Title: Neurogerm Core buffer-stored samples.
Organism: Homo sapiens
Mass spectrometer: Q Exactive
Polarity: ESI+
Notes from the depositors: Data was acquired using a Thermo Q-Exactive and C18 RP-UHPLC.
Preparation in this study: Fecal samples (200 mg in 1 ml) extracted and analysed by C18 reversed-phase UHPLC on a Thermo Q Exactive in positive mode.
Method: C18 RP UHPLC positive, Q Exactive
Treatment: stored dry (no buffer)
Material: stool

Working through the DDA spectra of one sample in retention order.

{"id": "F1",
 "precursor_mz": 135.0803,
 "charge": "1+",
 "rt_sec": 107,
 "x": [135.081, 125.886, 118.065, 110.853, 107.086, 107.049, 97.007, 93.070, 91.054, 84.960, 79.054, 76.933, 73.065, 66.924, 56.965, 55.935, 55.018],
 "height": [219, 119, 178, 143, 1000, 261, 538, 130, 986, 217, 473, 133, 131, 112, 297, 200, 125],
 "ion": ["C9H11O+ precursor", "", "", "", "C8H11+ (CO lost)", "C7H7O+ (C2H4 lost)", "", "C7H9+ (C2H2O lost)", "C7H7+ (C2H4O lost)", "", "C6H7+ (C3H4O lost)", "", "", "", "", "", "C3H3O+ (C6H8 lost)"]}
-> Ion formula C9H11O+; adduct and structure open. (p = 1.00)

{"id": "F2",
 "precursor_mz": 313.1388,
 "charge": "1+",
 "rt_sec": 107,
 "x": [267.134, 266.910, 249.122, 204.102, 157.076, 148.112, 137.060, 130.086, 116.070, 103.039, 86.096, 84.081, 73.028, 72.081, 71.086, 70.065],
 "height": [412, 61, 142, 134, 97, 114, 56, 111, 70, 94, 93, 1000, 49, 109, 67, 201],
 "ion": ["C13H19N2O4+ (CH2O2 lost)", "", "C13H17N2O3+ (CH2O2 + H2O lost)", "C12H14NO2+", "C10H9N2+", "C10H14N+", "C8H9O2+", "C6H12NO2+", "C5H10NO2+", "C4H7O3+", "C5H12N+", "C5H10N+", "C3H5O2+", "C4H10N+", "C5H11+", "C4H8N+"]}
-> Ion formula C14H21N2O6+; adduct and structure open. (p = 0.96)

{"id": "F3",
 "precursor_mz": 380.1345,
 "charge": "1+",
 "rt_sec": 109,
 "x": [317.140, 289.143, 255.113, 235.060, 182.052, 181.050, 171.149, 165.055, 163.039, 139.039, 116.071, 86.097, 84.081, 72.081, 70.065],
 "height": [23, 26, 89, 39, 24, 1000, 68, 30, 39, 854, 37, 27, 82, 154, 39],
 "ion": ["", "", "", "", "", "C9H9O4+", "", "", "", "C7H7O3+", "", "", "", "", ""]}
-> Ion C18H22NO8+, likely [M+NH4]+ of C18H18O8; structure open. (p = 0.95)

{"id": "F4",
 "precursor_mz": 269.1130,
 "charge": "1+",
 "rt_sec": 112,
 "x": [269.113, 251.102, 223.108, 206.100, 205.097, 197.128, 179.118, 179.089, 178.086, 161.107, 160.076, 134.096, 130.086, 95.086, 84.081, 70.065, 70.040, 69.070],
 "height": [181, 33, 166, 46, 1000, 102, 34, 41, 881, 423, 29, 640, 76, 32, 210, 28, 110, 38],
 "ion": ["C12H17N2O5+ precursor", "", "C11H15N2O3+ (CH2O2 lost)", "", "C11H13N2O2+ (CH2O2 + H2O lost)", "C10H17N2O2+ (C2O3 lost)", "", "", "C10H12NO2+ (C2H5NO3 lost)", "C10H13N2+", "", "C9H12N+", "C6H12NO2+", "", "C5H10N+", "", "", ""]}
-> Ion C12H17N2O5+, likely [M+H]+ of C12H16N2O5; structure open. (p = 0.98).
Chance of each structure for C12H16N2O5 [M+H]+: NC(CCCCn1c(C=O)ccc1C(=O)O)C(=O)O (in silico): 0.18 | something else: 0.82

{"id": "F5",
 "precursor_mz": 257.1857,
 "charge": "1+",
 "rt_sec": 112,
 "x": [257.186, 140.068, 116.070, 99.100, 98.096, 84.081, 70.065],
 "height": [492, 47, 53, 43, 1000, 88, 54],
 "ion": ["C13H25N2O3+ precursor", "", "C5H10NO2+", "", "C6H12N+", "C5H10N+", "C4H8N+"]}
-> Ion C13H25N2O3+, likely [M+H]+ of C13H24N2O3; structure open. (p = 0.96)

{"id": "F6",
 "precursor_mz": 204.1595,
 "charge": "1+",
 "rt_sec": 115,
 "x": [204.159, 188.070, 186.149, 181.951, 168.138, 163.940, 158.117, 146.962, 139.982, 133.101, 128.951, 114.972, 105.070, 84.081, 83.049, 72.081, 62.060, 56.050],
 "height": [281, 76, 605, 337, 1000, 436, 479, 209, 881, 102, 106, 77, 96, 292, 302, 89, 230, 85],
 "ion": ["C10H22NO3+ precursor", "", "C10H20NO2+ (H2O lost)", "", "C10H18NO+ (2 H2O lost)", "", "C8H16NO2+ (C2H6O lost)", "", "", "C10H13+ (H9NO3 lost)", "", "", "C8H9+ (C2H13NO3 lost)", "C5H10N+", "C5H7O+", "C4H10N+", "C2H8NO+", "C3H6N+"]}
-> Ion formula C10H22NO3+; adduct and structure open. (p = 0.99)

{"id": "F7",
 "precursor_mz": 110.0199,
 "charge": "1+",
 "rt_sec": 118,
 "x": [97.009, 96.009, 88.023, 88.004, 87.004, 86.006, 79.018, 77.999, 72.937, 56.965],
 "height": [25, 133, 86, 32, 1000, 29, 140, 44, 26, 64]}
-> Unknown.

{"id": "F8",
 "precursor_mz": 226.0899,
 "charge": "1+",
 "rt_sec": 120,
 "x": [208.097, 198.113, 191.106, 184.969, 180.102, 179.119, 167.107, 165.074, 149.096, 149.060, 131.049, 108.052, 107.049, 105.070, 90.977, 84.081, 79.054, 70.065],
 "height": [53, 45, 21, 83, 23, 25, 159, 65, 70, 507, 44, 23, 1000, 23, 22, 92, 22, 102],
 "ion": ["", "", "", "", "", "", "C10H15O2+ (CHNS lost)", "C10H13S+ (CH3NO2 lost)", "C10H13O+ (CH3NOS lost)", "C9H9O2+ (C2H7NS lost)", "C9H7O+ (C2H9NOS lost)", "", "C7H7O+", "", "", "C5H10N+", "", "C4H8N+"]}
-> Ion C11H16NO2S+, likely [M+H]+ of C11H15NO2S; structure open. (p = 0.90).
Chance of each structure for C11H15NO2S [M+H]+: 3-(2-aminoethylsulfanyl)-3-phenylpropanoic acid, NCCSC(CC(=O)O)c1ccccc1: 0.17 | O=C(O)C(Cc1ccccc1)NCCS: 0.12 | something else: 0.71

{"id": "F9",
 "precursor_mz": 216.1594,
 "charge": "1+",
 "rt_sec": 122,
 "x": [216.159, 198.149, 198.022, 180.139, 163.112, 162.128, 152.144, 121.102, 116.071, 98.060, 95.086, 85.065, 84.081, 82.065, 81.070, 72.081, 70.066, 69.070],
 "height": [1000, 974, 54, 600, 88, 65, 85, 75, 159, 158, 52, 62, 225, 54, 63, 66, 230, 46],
 "ion": ["C11H22NO3+ precursor", "C11H20NO2+ (H2O lost)", "", "C11H18NO+ (2 H2O lost)", "C11H15O+ (2 H2O + NH3 lost)", "C11H16N+ (3 H2O lost)", "C10H18N+ (CH2O2 + H2O lost)", "C9H13+ (C2H9NO3 lost)", "C5H10NO2+", "C5H8NO+", "C7H11+", "C5H9O+", "C5H10N+", "C5H8N+", "C6H9+", "C4H10N+", "C4H8N+", "C5H9+"]}
-> Ion C11H22NO3+, likely [M+H]+ of C11H21NO3; structure open. (p = 0.87)

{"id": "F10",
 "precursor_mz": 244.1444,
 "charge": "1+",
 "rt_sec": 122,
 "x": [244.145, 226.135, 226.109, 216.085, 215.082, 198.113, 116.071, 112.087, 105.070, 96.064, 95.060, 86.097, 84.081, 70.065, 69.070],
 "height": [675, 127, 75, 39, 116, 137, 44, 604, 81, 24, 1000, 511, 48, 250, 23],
 "ion": ["C14H18N3O+ precursor", "", "", "", "", "", "", "C5H10N3+", "C8H9+", "", "C5H7N2+", "C5H12N+", "C5H10N+", "C4H8N+", ""]}
-> Ion C14H18N3O+, likely [M+H]+ of C14H17N3O; structure open. Class: Fatty Acyls. (p = 0.95)

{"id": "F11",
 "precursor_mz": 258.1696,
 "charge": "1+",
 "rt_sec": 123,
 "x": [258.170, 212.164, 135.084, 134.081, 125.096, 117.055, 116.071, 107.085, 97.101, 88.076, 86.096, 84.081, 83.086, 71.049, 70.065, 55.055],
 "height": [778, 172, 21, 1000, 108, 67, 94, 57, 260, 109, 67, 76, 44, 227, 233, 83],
 "ion": ["C13H24NO4+ precursor", "C12H22NO2+ (CH2O2 lost)", "", "C5H12NO3+", "C8H13O+", "C5H9O3+", "C5H10NO2+", "C8H11+", "C7H13+", "C4H10NO+", "C5H12N+", "C5H10N+", "C6H11+", "C4H7O+", "C4H8N+", "C4H7+"]}
-> Ion formula C13H24NO4+; adduct and structure open. (p = 0.97)

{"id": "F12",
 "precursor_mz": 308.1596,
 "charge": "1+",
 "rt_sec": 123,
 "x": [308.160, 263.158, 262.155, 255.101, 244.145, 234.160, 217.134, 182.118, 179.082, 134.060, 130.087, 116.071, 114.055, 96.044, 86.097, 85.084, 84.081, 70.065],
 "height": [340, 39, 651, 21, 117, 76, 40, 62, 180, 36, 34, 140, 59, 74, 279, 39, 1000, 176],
 "ion": ["C15H22N3O4+ precursor", "", "C14H20N3O2+ (CH2O2 lost)", "", "C14H18N3O+ (CH2O2 + H2O lost)", "C13H20N3O+ (C2H2O3 lost)", "C13H17N2O+ (C2H5NO3 lost)", "C10H16NO2+", "C9H11N2O2+", "", "", "C5H10NO2+", "C5H8NO2+", "C5H6NO+", "C5H12N+", "", "C5H10N+", "C4H8N+"]}
-> Ion formula C15H22N3O4+; adduct and structure open. (p = 0.99)

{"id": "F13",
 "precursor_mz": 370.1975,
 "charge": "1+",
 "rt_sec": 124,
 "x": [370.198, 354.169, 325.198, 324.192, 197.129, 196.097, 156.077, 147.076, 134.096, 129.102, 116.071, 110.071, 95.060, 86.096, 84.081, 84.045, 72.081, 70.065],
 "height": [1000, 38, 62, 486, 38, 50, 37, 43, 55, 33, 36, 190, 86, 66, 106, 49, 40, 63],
 "ion": ["C17H28N3O6+ precursor", "", "", "C16H26N3O4+ (CH2O2 lost)", "C10H17N2O2+", "C10H14NO3+", "C6H10N3O2+", "C5H11N2O3+", "C9H12N+", "C6H13N2O+", "C5H10NO2+", "C5H8N3+", "C5H7N2+", "C5H12N+", "C5H10N+", "C4H6NO+", "C4H10N+", "C4H8N+"]}
-> Ion formula probably C17H28N3O6+. Another ion of the same compound would help confirm this. (p = 0.75)

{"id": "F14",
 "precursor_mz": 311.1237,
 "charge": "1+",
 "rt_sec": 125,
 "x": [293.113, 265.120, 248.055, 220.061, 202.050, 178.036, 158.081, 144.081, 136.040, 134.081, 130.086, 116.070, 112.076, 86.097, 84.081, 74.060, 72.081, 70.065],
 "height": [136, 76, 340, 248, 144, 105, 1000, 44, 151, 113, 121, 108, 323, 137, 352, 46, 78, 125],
 "ion": ["C14H17N2O5+ (H2O lost)", "C13H17N2O4+ (CH2O2 lost)", "C12H10NO5+ (C2H9NO lost)", "C11H10NO4+ (C3H9NO2 lost)", "C11H8NO3+", "C8H6N2O3+•", "C7H12NO3+", "C10H10N+", "C7H6NO2+", "C5H12NO3+", "C6H12NO2+", "C5H10NO2+", "C6H10NO+", "C5H12N+", "C5H10N+", "C3H8NO+", "C4H10N+", "C4H8N+"]}
-> Ion C14H19N2O6+, likely [M+H]+ of C14H18N2O6; structure open. (p = 0.96)

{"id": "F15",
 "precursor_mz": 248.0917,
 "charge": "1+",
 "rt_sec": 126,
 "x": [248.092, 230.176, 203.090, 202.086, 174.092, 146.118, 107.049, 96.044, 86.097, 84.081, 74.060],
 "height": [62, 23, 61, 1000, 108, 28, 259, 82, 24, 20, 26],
 "ion": ["C13H14NO4+ precursor", "", "", "C12H12NO2+ (CH2O2 lost)", "C11H12NO+ (C2H2O3 lost)", "", "C7H7O+", "C5H6NO+", "", "", ""]}
-> Ion formula probably C13H14NO4+. (p = 0.78)

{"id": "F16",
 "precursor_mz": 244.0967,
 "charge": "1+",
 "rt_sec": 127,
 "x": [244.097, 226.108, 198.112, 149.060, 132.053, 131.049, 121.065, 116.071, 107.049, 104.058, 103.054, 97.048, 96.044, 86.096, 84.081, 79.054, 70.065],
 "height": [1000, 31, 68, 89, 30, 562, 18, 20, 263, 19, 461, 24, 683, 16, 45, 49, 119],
 "ion": ["C14H14NO3+ precursor", "", "", "C9H9O2+ (C5H5NO lost)", "", "C9H7O+", "", "", "C7H7O+", "", "C8H7+", "", "C5H6NO+", "", "", "C6H7+", "C4H8N+"]}
-> Ion formula C14H14NO3+; adduct and structure open. Class: Phenylpropanoic acids. (p = 0.94).
Chance of each structure for C14H14NO3 [M]+: 2-(3-hydroxypyridin-1-ium-1-yl)-3-phenylpropanoate, O=C(O)C(Cc1ccccc1)[n+]1cccc(O)c1: 0.30 | something else: 0.70

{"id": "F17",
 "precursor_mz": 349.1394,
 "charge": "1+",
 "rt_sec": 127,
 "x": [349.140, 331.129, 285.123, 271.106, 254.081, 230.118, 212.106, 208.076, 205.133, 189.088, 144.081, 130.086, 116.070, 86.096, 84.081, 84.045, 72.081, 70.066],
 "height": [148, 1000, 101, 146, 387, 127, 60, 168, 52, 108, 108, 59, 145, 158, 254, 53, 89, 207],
 "ion": ["C17H21N2O6+ precursor", "C17H19N2O5+ (H2O lost)", "C16H17N2O3+ (CH2O2 + H2O lost)", "C15H15N2O3+ (C2H6O3 lost)", "C15H12NO3+ (C2H9NO3 lost)", "C14H16NO2+", "C14H14NO+", "C14H10NO+", "C12H17N2O+", "C7H13N2O4+", "C10H10N+", "C6H12NO2+", "C5H10NO2+", "C5H12N+", "C5H10N+", "C4H6NO+", "C4H10N+", "C4H8N+"]}
-> Level 4: C17H20N2O6 | [M+H]+.

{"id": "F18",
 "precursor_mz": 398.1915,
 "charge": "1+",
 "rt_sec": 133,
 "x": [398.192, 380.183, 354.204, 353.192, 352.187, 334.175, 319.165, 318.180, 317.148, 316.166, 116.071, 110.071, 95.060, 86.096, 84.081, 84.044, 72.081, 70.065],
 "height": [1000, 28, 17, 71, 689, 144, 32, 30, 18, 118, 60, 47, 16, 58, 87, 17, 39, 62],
 "ion": ["C18H28N3O7+ precursor", "C18H26N3O6+ (H2O lost)", "", "", "C17H26N3O5+ (CH2O2 lost)", "C17H24N3O4+ (CH2O2 + H2O lost)", "C17H23N2O4+ (CH5NO3 lost)", "C17H24N3O3+ (CH4O4 lost)", "", "C17H22N3O3+ (CH6O4 lost)", "C5H10NO2+", "C5H8N3+", "", "C5H12N+", "C5H10N+", "", "C4H10N+", "C4H8N+"]}
-> Ion formula probably C18H28N3O7+. (p = 0.64)

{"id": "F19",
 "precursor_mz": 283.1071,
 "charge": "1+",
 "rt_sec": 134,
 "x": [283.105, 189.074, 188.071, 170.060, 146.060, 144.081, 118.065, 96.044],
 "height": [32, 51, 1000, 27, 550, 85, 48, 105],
 "ion": ["C16H15N2O3+ precursor", "", "C11H10NO2+ (C5H5NO lost)", "", "C9H8NO+", "C10H10N+", "C8H8N+", "C5H6NO+"]}
-> Ion formula C16H15N2O3+; adduct and structure open. (p = 0.94).
Chance of each structure for C16H15N2O3 [M]+: O=C(O)C(Cc1c[nH]c2ccccc12)[n+]1cccc(O)c1 (in silico): 0.23 | something else: 0.77

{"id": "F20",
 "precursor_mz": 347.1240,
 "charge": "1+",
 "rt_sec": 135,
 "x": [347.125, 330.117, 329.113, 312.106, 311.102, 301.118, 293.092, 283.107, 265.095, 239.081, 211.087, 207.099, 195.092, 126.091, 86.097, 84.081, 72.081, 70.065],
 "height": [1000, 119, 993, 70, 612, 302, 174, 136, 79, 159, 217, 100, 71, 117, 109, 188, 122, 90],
 "ion": ["C17H19N2O6+ precursor", "", "C17H17N2O5+ (H2O lost)", "", "C17H15N2O4+ (2 H2O lost)", "C16H17N2O4+ (CH2O2 lost)", "C17H13N2O3+ (3 H2O lost)", "C16H15N2O3+ (CH2O2 + H2O lost)", "", "C14H11N2O2+", "C13H11N2O+", "", "C13H11N2+", "C7H12NO+", "C5H12N+", "C5H10N+", "C4H10N+", "C4H8N+"]}
-> Ion formula probably C17H19N2O6+. (p = 0.69).
Chance of each structure for C17H18N2O6 [M+H]+: O=C(O)c1cc2c([nH]c3ccccc32)c(C(O)CC(O)C(O)CO)n1 (in silico): 0.11 | something else: 0.89

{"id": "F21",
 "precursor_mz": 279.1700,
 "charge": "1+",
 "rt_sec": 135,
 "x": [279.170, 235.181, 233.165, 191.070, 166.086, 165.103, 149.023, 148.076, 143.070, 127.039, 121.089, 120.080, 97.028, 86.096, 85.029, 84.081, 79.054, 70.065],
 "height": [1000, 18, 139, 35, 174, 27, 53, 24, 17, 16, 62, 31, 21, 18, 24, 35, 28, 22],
 "ion": ["C15H23N2O3+ precursor", "C14H23N2O+ (CO2 lost)", "C14H21N2O+ (CH2O2 lost)", "C11H11O3+ (C4H12N2 lost)", "C9H12NO2+", "C9H13N2O+", "C8H5O3+", "C9H10NO+", "C7H11O3+", "C6H7O3+", "C8H11N+•", "C8H10N+", "C5H5O2+", "C5H12N+", "C4H5O2+", "C5H10N+", "C6H7+", "C4H8N+"]}
-> Ion C15H23N2O3+, likely [M+H]+ of C15H22N2O3; structure open. Class: Carboxylic acids and derivatives. (p = 0.82)

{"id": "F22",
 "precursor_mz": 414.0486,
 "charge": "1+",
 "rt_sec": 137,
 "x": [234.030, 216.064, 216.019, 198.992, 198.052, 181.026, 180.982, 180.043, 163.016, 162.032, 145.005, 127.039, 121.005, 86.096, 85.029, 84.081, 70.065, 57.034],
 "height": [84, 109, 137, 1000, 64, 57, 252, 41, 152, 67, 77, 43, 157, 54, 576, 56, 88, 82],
 "ion": ["C6H14Cl2NO4+", "C6H15ClNO5+", "C6H12Cl2NO3+", "C6H9Cl2O3+", "C6H13ClNO4+", "C6H10ClO4+", "C6H7Cl2O2+", "C6H11ClNO3+", "C6H8ClO3+", "C6H9ClNO2+", "C6H6ClO2+", "C6H7O3+", "C4H6ClO2+", "", "C4H5O2+", "", "", "C3H5O+"]}
-> Ion formula C12H23Cl3NO8+; adduct and structure open. Class: Organooxygen compounds. (p = 1.00)

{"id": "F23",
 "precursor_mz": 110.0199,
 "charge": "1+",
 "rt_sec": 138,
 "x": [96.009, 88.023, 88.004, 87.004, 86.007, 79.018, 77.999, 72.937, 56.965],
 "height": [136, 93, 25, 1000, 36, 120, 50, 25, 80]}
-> Not annotated.

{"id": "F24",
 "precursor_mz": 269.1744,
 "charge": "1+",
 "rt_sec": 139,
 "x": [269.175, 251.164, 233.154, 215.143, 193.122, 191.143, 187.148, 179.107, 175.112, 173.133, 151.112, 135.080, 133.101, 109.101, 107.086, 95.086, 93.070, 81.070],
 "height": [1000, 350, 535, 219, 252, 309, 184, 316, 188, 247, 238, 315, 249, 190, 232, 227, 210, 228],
 "ion": ["C15H25O4+ precursor", "C15H23O3+ (H2O lost)", "C15H21O2+ (2 H2O lost)", "C15H19O+ (3 H2O lost)", "C12H17O2+ (C3H8O2 lost)", "C13H19O+ (C2H6O3 lost)", "C14H19+ (CH6O4 lost)", "C11H15O2+ (C4H10O2 lost)", "C12H15O+ (C3H10O3 lost)", "C13H17+ (C2H8O4 lost)", "C10H15O+", "C9H11O+", "C10H13+", "C8H13+", "C8H11+", "C7H11+", "C7H9+", "C6H9+"]}
-> Ion formula C15H25O4+; adduct and structure open. (p = 1.00)

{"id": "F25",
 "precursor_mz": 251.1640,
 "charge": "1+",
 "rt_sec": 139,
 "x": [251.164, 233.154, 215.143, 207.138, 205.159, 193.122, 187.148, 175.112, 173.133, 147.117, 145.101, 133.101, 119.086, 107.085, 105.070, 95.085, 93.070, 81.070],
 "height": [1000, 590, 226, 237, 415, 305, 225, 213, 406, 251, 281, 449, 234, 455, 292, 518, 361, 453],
 "ion": ["C15H23O3+ precursor", "C15H21O2+ (H2O lost)", "C15H19O+ (2 H2O lost)", "C13H19O2+ (C2H4O lost)", "C14H21O+ (CH2O2 lost)", "C12H17O2+ (C3H6O lost)", "C14H19+ (CH2O2 + H2O lost)", "C12H15O+ (C3H8O2 lost)", "C13H17+ (C2H6O3 lost)", "C11H15+", "C11H13+", "C10H13+", "C9H11+", "C8H11+", "C8H9+", "C7H11+", "C7H9+", "C6H9+"]}
-> Ion formula C15H23O3+; adduct and structure open. (p = 1.00)

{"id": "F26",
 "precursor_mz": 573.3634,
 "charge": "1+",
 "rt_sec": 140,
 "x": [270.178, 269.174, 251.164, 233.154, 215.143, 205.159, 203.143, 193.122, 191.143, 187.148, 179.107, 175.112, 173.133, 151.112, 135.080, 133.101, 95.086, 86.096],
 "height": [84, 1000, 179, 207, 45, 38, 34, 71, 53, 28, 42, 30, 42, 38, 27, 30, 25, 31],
 "ion": ["", "C15H25O4+", "C15H23O3+", "C15H21O2+", "C15H19O+", "", "", "C12H17O2+", "C13H19O+", "", "C11H15O2+", "", "C13H17+", "", "", "", "", ""]}
-> Ion formula C30H53O10+; adduct and structure open. (p = 0.95)

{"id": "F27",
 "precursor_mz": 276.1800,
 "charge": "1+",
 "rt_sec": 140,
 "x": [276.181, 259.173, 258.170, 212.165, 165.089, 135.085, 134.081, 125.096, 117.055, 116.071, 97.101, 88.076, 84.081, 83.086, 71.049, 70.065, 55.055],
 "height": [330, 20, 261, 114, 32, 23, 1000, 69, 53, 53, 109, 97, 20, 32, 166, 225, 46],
 "ion": ["C13H26NO5+ precursor", "", "C13H24NO4+ (H2O lost)", "C12H22NO2+ (CH2O2 + H2O lost)", "", "", "C5H12NO3+", "C8H13O+", "C5H9O3+", "C5H10NO2+", "C7H13+", "C4H10NO+", "", "", "C4H7O+", "C4H8N+", "C4H7+"]}
-> Ion C13H26NO5+, likely [M+H]+ of C13H25NO5; structure open. (p = 0.99)

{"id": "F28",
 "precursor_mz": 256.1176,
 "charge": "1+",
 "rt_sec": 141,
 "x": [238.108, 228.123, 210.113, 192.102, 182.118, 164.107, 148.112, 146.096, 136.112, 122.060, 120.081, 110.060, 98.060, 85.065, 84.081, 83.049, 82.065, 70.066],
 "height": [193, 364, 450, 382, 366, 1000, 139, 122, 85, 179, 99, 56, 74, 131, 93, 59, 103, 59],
 "ion": ["C12H16NO4+ (H2O lost)", "C11H18NO4+ (CO lost)", "C11H16NO3+ (CH2O2 lost)", "C11H14NO2+ (CH2O2 + H2O lost)", "C10H16NO2+ (C2H2O3 lost)", "C10H14NO+ (C2H4O4 lost)", "C10H14N+", "C10H12N+", "C9H14N+", "C7H8NO+", "C8H10N+", "C6H8NO+", "C5H8NO+", "C5H9O+", "C5H10N+", "C5H7O+", "C5H8N+", "C4H8N+"]}
-> Ion C12H18NO5+, likely [M+H]+ of C12H17NO5; structure open. (p = 0.95).
Chance of each structure for C12H17NO5 [M+H]+: O=Cc1ccc(CO)n1CCCCC(O)C(=O)O (in silico): 0.15 | something else: 0.85

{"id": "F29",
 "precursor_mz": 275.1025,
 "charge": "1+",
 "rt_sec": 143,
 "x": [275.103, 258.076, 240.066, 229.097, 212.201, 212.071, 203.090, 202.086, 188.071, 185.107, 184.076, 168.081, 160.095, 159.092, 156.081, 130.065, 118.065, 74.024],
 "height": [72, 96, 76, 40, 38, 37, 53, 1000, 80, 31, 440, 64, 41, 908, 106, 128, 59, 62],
 "ion": ["C14H15N2O4+ precursor", "C14H12NO4+ (NH3 lost)", "C14H10NO3+ (H2O + NH3 lost)", "", "", "", "", "C12H12NO2+ (C2H3NO2 lost)", "C11H10NO2+ (C3H5NO2 lost)", "", "C12H10NO+ (C2H5NO3 lost)", "C12H10N+", "", "C10H11N2+", "C11H10N+", "C9H8N+", "C8H8N+", "C2H4NO2+"]}
-> Ion C14H15N2O4+; neutral C14H14N2O4, RDBE 9; structure open.
